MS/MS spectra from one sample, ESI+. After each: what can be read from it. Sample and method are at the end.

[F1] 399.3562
55.0385	38
55.0533	295	C4H7+
57.0694	680	C4H9+
58.0646	182	C3H8N+
70.0647	999	C4H8N+
71.0647	76
74.0571	109
83.0468	55
83.0833	53
88.0401	392	C3H6NO2+
88.0742	38
102.0918	187	C5H12NO+
118.0607	38
167.0686	42	C9H11O3+
198.0864	46
233.1473	59
339.1866	65
371.1991	59
Assignment: Ion formula C23H47N2O3+; adduct and structure open. This ion alone may not settle the call. (p = 0.91). Retention 2.4 min.

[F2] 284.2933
55.0178	487	C3H3O+
55.0532	162	C4H7+
57.0331	98	C3H5O+
57.0672	160
58.0266	268
58.0652	106	C3H8N+
72.0434	999	C3H6NO+
72.0819	37
100.0753	279	C5H10NO+
101.0800	54
102.0912	52	C5H12NO+
115.0552	31
130.0653	92
Assignment: Likely formula C18H37NO ([M+H]+, ion C18H38NO+). Likely class: Fatty Acyls. (p = 0.95). Retention 3.1 min.

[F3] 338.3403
55.0154	86
55.0539	999	C4H7+
56.0583	51
57.0319	199	C3H5O+
57.0696	166	C4H9+
58.0722	90
59.0352	44
69.0684	48	C5H9+
74.0615	54
82.0622	35
86.0546	59
88.0731	100
130.1215	45	C7H16NO+
Assignment: Ion formula C22H44NO+; adduct and structure open. (p = 0.98). Retention 3.1 min.

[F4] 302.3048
55.0530	236	C4H7+
57.0685	819	C4H9+
58.0667	127
68.0458	310
70.0650	999	C4H8N+
72.0439	137	C3H6NO+
133.0597	61
144.0799	204
189.0546	119
190.0714	112
Assignment: Ion formula C18H40NO2+; adduct and structure open. Likely class: Organonitrogen compounds. (p = 1.00). Retention 2.1 min.
Structure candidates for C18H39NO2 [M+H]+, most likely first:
- 2,2'-(Tetradecylimino)diethanol, CCCCCCCCCCCCCCN(CCO)CCO: 36%
- not listed: 64%

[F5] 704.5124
55.0541	132	C4H7+
57.0700	557	C4H9+
58.0740	52
69.0325	56	C4H5O+
69.0703	68	C5H9+
71.0846	510	C5H11+
73.0626	133
74.0295	48
85.1006	235	C6H13+
87.0419	163
89.0596	999	C4H9O2+
133.0799	43
139.1053	52
144.0801	44
174.1266	46	C12H16N+
198.1257	64	C14H16N+
346.1528	63
502.3155	46	C22H48NO11+
Assignment: Likely formula C34H70O13 ([M+NH4]+, ion C34H74NO13+). Likely class: Organooxygen compounds. (p = 0.94). Retention 2.3 min.
Structure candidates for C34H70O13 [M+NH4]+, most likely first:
- CCCCCCCCCCOCCOCCOCCOCCOCCOCCOCCOCCOCCOCCOCCOCCO: 45%
- not listed: 55%

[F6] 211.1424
51.0229	730	C4H3+
55.0172	107	C3H3O+
56.0478	78	C3H6N+
57.0689	123	C4H9+
65.0367	385
66.0416	66
70.0341	64
70.0643	999	C4H8N+
77.0373	955	C6H5+
79.0530	118	C6H7+
81.9447	39
91.0388	86
93.0623	79
94.0646	38
115.0509	139	C4H7N2O2+ loss of C7H12
167.0668	106
Assignment: Likely formula C11H18N2O2 ([M+H]+, ion C11H19N2O2+). (p = 0.91). Retention 1.2 min.
Structure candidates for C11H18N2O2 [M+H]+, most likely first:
- Cyclo(proline-leucine), CC(C)CC1NC(=O)C2CCCN2C1=O: 48%
- not listed: 52%

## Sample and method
Species: Antarctic bacteria
Mass spectrometer: Agilent QTOF
Study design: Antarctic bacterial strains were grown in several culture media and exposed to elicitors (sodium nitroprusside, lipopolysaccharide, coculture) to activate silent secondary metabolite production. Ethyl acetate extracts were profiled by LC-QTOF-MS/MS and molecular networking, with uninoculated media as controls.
Medium: ES
Data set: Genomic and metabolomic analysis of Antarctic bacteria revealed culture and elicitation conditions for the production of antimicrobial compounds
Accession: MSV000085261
